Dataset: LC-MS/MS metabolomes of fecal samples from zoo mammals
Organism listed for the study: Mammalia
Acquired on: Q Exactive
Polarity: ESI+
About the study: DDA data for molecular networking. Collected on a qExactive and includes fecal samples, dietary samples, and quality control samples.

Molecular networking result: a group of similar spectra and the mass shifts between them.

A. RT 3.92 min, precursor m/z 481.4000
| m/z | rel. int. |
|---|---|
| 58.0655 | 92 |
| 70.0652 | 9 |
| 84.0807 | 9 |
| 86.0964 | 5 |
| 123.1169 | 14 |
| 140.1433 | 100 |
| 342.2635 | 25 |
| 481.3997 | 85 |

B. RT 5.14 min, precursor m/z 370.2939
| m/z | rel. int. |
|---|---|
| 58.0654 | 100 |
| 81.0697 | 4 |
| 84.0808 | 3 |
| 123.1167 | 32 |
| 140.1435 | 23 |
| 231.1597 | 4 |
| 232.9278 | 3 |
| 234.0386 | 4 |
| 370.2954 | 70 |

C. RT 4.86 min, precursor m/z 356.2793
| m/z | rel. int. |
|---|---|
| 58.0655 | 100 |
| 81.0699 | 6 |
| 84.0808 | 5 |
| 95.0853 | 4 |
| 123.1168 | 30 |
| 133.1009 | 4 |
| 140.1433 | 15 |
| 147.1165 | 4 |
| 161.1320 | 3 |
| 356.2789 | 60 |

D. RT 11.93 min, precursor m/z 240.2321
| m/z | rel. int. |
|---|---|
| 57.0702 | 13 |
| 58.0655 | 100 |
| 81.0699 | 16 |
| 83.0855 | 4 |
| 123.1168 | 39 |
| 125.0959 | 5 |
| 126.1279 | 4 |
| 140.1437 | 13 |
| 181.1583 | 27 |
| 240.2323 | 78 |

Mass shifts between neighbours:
A - B: 111.1062 (+C7H13N)
B - C: 14.0146 (+CH2)
C - D: 116.0471 (+C5H8O3)

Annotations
A: [M+H]+, C28H52N2O4, CC1(C)CC(OC(=O)CCCCCCCCC(=O)OC2CC(C)(C)NC(C)(C)C2)CC(C)(C)N1, Bis(2,2,6,6-tetramethyl-4-piperidyl)sebacate [level 2]
B: Ion formula C21H40NO4+; adduct and structure open. Likely class: Fatty Acyls.
C: Ion formula C20H38NO4+; adduct and structure open. Confidence 1.00.
D: Ion formula C15H30NO+; adduct and structure open. Confidence 1.00.
